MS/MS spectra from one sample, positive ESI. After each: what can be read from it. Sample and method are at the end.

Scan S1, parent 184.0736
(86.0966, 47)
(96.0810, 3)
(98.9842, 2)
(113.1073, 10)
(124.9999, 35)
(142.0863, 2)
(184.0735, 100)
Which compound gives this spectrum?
Best structure, with high confidence: Phosphocholine, C[N+](C)(C)CCOP(=O)([O-])O (C5H15NO4P, [M]+). Eluted at 0.5 min.
Ranked candidates for C5H14NO4P [M]+: Phosphocholine, C[N+](C)(C)CCOP(=O)([O-])O (0.94); none of these (0.06)
Peaks: 86.0966: C5H12N+ loss of H3PO4; 98.9842: H4O4P+ loss of C5H11N; 124.9999: C2H6O4P+ loss of C3H9N; 184.0735: C5H15NO4P+ precursor

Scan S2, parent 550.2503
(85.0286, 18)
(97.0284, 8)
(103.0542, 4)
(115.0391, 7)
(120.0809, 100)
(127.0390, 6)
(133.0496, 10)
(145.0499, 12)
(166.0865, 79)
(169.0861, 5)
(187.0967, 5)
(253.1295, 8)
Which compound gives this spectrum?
Level 4: C24H40NO13+. Eluted at 0.5 min.
Peaks: 85.0286: C4H5O2+; 97.0284: C5H5O2+; 103.0542: C8H7+; 115.0391: C5H7O3+; 127.0390: C6H7O3+; 133.0496: C5H9O4+; 145.0499: C6H9O4+; 166.0865: C9H12NO2+; 169.0861: C9H13O3+; 187.0967: C9H15O4+

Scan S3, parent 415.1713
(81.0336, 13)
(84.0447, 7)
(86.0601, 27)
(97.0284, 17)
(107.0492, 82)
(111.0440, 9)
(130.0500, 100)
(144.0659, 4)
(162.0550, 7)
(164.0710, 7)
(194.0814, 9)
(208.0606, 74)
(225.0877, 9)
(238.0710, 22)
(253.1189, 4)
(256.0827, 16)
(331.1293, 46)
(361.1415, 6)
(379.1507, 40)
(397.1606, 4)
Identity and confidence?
C18H27N2O9+; most likely C18H26N2O9 as [M+H]+. No structure assigned. Likely class: Carboxylic acids and derivatives. Eluted at 0.6 min.
Peaks: 81.0336: C5H5O+; 84.0447: C4H6NO+; 86.0601: C4H8NO+; 97.0284: C5H5O2+; 107.0492: C7H7O+; 111.0440: C6H7O2+; 130.0500: C5H8NO3+; 144.0659: C6H10NO3+; 162.0550: C9H8NO2+; 164.0710: C9H10NO2+; 194.0814: C10H12NO3+; 208.0606: C10H10NO4+; 225.0877: C10H13N2O4+; 238.0710: C11H12NO5+; 253.1189: C12H17N2O4+; 256.0827: C11H14NO6+; 331.1293: C17H19N2O5+ loss of CH8O4; 379.1507: C18H23N2O7+ loss of 2 H2O; 397.1606: C18H25N2O8+ loss of H2O

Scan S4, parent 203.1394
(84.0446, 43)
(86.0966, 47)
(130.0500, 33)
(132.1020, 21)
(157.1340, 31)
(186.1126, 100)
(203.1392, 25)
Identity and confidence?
C9H19N2O3+; most likely C9H18N2O3 as [M+H]+. No structure assigned. Likely class: Carboxylic acids and derivatives. Eluted at 0.6 min.
Peaks: 84.0446: C4H6NO+; 86.0966: C5H12N+; 130.0500: C5H8NO3+ loss of C4H11N; 132.1020: C6H14NO2+ loss of C3H5NO; 157.1340: C8H17N2O+ loss of CH2O2; 186.1126: C9H16NO3+ loss of NH3; 203.1392: C9H19N2O3+ precursor

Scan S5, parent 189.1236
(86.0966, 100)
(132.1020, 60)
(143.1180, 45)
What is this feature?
C8H17N2O3+; most likely C8H16N2O3 as [M+H]+. No structure assigned. Eluted at 0.7 min.
Ranked candidates for C8H16N2O3 [M+H]+: Gly-Ile, CCC(C)C(NC(=O)CN)C(=O)O (0.16); Gly-Leu, CC(C)CC(NC(=O)CN)C(=O)O (0.12); none of these (0.72)
Peaks: 86.0966: C5H12N+; 132.1020: C6H14NO2+ loss of C2H3NO; 143.1180: C7H15N2O+ loss of CH2O2

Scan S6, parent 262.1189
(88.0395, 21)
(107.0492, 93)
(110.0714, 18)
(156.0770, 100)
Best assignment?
C13H16N3O3+; most likely C13H15N3O3 as [M+H]+. No structure assigned. Eluted at 0.8 min.
Peaks: 88.0395: C3H6NO2+; 107.0492: C7H7O+; 110.0714: C5H8N3+; 156.0770: C6H10N3O2+

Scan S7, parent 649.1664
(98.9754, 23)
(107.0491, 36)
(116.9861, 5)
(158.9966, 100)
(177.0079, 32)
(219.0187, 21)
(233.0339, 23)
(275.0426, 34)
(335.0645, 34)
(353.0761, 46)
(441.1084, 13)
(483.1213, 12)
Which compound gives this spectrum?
Not annotated. Eluted at 1.4 min.

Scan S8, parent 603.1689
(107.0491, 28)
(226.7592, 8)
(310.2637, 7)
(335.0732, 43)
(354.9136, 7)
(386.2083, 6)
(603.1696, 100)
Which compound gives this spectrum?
Composition C27H32NaO14+; not identified further. Eluted at 1.4 min.
Peaks: 107.0491: C7H7O+; 335.0732: C14H16NaO8+; 603.1696: C27H32NaO14+ precursor

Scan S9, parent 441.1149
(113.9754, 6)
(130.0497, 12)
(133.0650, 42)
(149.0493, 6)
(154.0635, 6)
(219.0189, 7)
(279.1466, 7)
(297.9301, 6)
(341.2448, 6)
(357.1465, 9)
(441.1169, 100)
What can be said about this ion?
No annotation. Eluted at 1.5 min.

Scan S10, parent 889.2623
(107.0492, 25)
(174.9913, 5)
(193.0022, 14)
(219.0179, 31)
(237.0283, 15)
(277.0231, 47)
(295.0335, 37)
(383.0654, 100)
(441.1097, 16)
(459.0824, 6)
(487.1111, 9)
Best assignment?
Not annotated. Eluted at 1.5 min.

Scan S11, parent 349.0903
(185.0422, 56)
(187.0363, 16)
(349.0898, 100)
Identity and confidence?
C15H18NaO8+; most likely C15H18O8 as [M+Na]+. No structure assigned. Eluted at 1.7 min.
Ranked candidates for C15H18O8 [M+Na]+: O=C(O)C=Cc1ccccc1OC1OC(CO)C(O)C(O)C1O (0.18); O=C(C=C(O)c1ccccc1)OC1OC(CO)C(O)C(O)C1O (0.05); O=C(O)C=Cc1ccc(OC2OC(CO)C(O)C(O)C2O)cc1 (0.05); O=C(C=Cc1ccccc1O)OC1OC(CO)C(O)C(O)C1O (0.04); none of these (0.68)
Peaks: 185.0422: C6H10NaO5+; 187.0363: C9H8NaO3+; 349.0898: C15H18NaO8+ precursor

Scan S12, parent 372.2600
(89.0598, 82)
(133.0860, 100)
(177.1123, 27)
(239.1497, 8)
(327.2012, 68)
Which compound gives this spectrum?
C16H38NO8+; most likely C16H34O8 as [M+NH4]+. No structure assigned. Likely class: Organooxygen compounds. Eluted at 1.8 min.
Ranked candidates for C16H34O8 [M+NH4]+: CCOCCOCCOCCOCCOCCOCCOCCO (0.20); none of these (0.80)
Peaks: 89.0598: C4H9O2+; 133.0860: C6H13O3+; 177.1123: C8H17O4+; 239.1497: C10H23O6+; 327.2012: C14H31O8+ loss of C2H7N

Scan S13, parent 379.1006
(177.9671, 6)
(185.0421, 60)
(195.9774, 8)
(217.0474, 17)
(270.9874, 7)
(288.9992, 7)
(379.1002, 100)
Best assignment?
C16H20NaO9+; most likely C16H20O9 as [M+Na]+. No structure assigned. Eluted at 1.9 min.
Ranked candidates for C16H20O9 [M+Na]+: Feruloyl Hexoside, COc1cc(C=CC(=O)OC2OC(CO)C(O)C(O)C2O)ccc1O (0.13); COc1cc(C=CC(=O)O)ccc1OC1OC(CO)C(O)C(O)C1O (0.09); COc1ccc(C=CC(=O)OC2OC(CO)C(O)C(O)C2O)cc1O (0.04); COc1ccc(C=CC(=O)O)cc1OC1OC(CO)C(O)C(O)C1O (0.04); none of these (0.70)
Peaks: 185.0421: C6H10NaO5+; 217.0474: C10H10NaO4+; 379.1002: C16H20NaO9+ precursor

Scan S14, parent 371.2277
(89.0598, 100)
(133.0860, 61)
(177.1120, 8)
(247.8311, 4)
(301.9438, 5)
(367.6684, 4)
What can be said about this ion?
Best structure, with high confidence: Octaethylene glycol, OCCOCCOCCOCCOCCOCCOCCOCCO (C16H34O9, [M+H]+). Likely class: Organooxygen compounds. Eluted at 2.0 min.
Ranked candidates for C16H34O9 [M+H]+: Octaethylene glycol, OCCOCCOCCOCCOCCOCCOCCOCCO (0.91); none of these (0.09)
Peaks: 89.0598: C4H9O2+; 133.0860: C6H13O3+; 177.1120: C8H17O4+

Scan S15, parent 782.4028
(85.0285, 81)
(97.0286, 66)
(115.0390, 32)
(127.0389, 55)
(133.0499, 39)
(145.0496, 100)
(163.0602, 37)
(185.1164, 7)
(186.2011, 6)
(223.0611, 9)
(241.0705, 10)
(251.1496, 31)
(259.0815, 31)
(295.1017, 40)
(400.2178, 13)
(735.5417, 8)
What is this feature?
C32H64NO20+; most likely C16H30O10 as [2M+NH4]+. No structure assigned. This ion alone may not settle the call. Eluted at 2.0 min.
Peaks: 85.0285: C4H5O2+; 97.0286: C5H5O2+; 115.0390: C5H7O3+; 127.0389: C6H7O3+; 133.0499: C5H9O4+; 145.0496: C6H9O4+; 163.0602: C6H11O5+; 185.1164: C10H17O3+; 223.0611: C11H11O5+; 241.0705: C11H13O6+; 251.1496: C11H23O6+; 259.0815: C11H15O7+; 295.1017: C11H19O9+; 400.2178: C16H34NO10+

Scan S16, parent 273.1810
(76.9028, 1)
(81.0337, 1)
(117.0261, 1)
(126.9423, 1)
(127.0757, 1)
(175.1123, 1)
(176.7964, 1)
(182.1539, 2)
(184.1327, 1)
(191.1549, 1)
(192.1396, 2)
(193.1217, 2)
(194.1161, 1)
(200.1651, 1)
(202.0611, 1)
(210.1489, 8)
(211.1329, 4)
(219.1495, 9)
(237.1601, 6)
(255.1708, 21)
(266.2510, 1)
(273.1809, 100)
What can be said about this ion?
C13H25N2O4+; most likely C13H24N2O4 as [M+H]+. No structure assigned. Eluted at 2.0 min.
Peaks: 81.0337: C5H5O+; 127.0757: C7H11O2+; 175.1123: C12H15O+ loss of CH10N2O3; 182.1539: C11H20NO+ loss of C2H5NO3; 184.1327: C10H18NO2+ loss of C3H7NO2; 191.1549: C12H19N2+ loss of CH6O4; 193.1217: C12H17O2+ loss of CH8N2O2; 200.1651: C11H22NO2+ loss of C2H3NO2; 210.1489: C12H20NO2+ loss of CH5NO2; 211.1329: C12H19O3+ loss of CH6N2O; 219.1495: C13H19N2O+ loss of 3 H2O; 237.1601: C13H21N2O2+ loss of 2 H2O; 255.1708: C13H23N2O3+ loss of H2O; 273.1809: C13H25N2O4+ precursor

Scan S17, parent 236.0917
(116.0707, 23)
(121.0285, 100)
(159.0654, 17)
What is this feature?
C12H14NO4+; most likely C12H13NO4 as [M+H]+. No structure assigned. Eluted at 2.1 min.
Peaks: 116.0707: C5H10NO2+; 121.0285: C7H5O2+; 159.0654: C7H11O4+ loss of C5H3N

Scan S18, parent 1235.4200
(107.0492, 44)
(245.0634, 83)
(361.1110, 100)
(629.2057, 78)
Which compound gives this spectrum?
Unknown. Eluted at 2.1 min.

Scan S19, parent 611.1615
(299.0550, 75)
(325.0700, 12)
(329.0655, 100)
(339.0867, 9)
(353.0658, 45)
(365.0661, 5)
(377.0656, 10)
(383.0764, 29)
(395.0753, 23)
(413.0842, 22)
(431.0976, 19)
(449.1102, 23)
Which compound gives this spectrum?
Composition C27H31O16+; not identified further. Likely class: Flavonoids. Eluted at 2.2 min.
Peaks: 299.0550: C16H11O6+; 325.0700: C18H13O6+; 329.0655: C17H13O7+; 339.0867: C19H15O6+; 353.0658: C19H13O7+; 383.0764: C20H15O8+; 431.0976: C21H19O10+

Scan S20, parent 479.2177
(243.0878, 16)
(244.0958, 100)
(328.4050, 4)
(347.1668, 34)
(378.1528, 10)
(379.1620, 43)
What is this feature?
Unassigned. Eluted at 2.2 min.

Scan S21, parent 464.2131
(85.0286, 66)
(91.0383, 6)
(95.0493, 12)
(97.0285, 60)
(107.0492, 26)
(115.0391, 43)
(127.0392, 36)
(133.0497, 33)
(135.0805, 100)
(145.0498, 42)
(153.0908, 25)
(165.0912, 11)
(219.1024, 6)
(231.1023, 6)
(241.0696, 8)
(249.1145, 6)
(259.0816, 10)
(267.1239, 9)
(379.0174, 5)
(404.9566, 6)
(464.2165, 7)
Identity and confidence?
C20H34NO11+; most likely C20H30O11 as [M+NH4]+. No structure assigned. Eluted at 2.4 min.
Peaks: 85.0286: C4H5O2+; 91.0383: C3H7O3+; 95.0493: C6H7O+; 97.0285: C5H5O2+; 107.0492: C7H7O+; 115.0391: C5H7O3+; 127.0392: C6H7O3+; 133.0497: C5H9O4+; 135.0805: C9H11O+; 145.0498: C6H9O4+; 153.0908: C9H13O2+; 165.0912: C10H13O2+; 219.1024: C13H15O3+; 231.1023: C14H15O3+; 259.0816: C11H15O7+; 267.1239: C14H19O5+; 464.2165: C20H34NO11+ precursor

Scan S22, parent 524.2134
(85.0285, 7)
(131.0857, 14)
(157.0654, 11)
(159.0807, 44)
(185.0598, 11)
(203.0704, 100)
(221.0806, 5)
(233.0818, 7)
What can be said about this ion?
C25H34NO11+; most likely C25H30O11 as [M+NH4]+. No structure assigned. Eluted at 2.4 min.
Peaks: 85.0285: C4H5O2+; 131.0857: C10H11+; 157.0654: C11H9O+; 159.0807: C11H11O+; 185.0598: C12H9O2+; 203.0704: C12H11O3+; 221.0806: C12H13O4+; 233.0818: C13H13O4+

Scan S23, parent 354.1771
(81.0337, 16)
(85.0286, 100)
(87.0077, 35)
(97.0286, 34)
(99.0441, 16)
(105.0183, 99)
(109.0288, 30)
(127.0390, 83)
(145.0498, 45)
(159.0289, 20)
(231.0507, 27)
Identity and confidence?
C14H28NO9+; most likely C14H24O9 as [M+NH4]+. No structure assigned. Likely class: Fatty Acyls. Eluted at 2.5 min.
Ranked candidates for C14H24O9 [M+NH4]+: CC(C)CCOC1OC(COC(=O)CC(=O)O)C(O)C(O)C1O (in silico) (0.07); CCCCCOC1OC(COC(=O)CC(=O)O)C(O)C(O)C1O (in silico) (0.05); none of these (0.88)
Peaks: 81.0337: C5H5O+; 85.0286: C4H5O2+; 87.0077: C3H3O3+; 97.0286: C5H5O2+; 99.0441: C5H7O2+; 105.0183: C3H5O4+; 109.0288: C6H5O2+; 127.0390: C6H7O3+; 145.0498: C6H9O4+; 159.0289: C6H7O5+

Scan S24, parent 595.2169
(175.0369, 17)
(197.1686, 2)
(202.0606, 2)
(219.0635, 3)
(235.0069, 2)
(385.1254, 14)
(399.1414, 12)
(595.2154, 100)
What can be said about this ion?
C30H36NaO11+; most likely C30H36O11 as [M+Na]+. No structure assigned. Eluted at 2.5 min.
Ranked candidates for C30H36O11 [M+Na]+: COc1cc(C(O)C(CO)Oc2ccc(C(O)C(CO)Oc3ccc(C=CCO)cc3OC)cc2OC)ccc1O (in silico) (0.13); COc1cc(C(O)C(CO)Oc2c(OC)cc(C3Oc4c(O)cc(CCCO)cc4C3CO)cc2OC)ccc1O (in silico) (0.06); COc1cc(C(O)C(CO)Oc2ccc(C3OC(c4ccc(O)c(OC)c4)C(CO)C3CO)cc2OC)ccc1O (0.03); COc1ccc(C(O)C(CO)Oc2c(OC)cc(C3Oc4c(O)cc(CCCO)cc4C3CO)cc2OC)cc1O (0.03); none of these (0.75)
Peaks: 175.0369: C8H8NaO3+; 202.0606: C10H11NaO3+•; 219.0635: C10H12NaO4+; 235.0069: C5H8NaO9+; 385.1254: C19H22NaO7+; 399.1414: C20H24NaO7+; 595.2154: C30H36NaO11+ precursor

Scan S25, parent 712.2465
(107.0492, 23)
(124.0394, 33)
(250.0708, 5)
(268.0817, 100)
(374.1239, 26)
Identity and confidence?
Precursor ion composition C32H42NO17+; no structure assigned. Eluted at 2.6 min.
Peaks: 107.0492: C7H7O+; 250.0708: C12H12NO5+; 268.0817: C12H14NO6+; 374.1239: C19H20NO7+

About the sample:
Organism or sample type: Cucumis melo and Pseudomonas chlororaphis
MS platform: Q Exactive
Study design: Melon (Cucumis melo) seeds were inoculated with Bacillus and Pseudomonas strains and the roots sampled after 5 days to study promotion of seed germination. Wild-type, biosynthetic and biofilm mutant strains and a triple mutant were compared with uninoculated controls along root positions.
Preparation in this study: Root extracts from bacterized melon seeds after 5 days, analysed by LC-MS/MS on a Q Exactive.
Material: seed root
Treatment: Pseudomonas chlororaphis 1606
Time: 5 days
Setting: root position: mitad
Data set: Bacterized roots 3
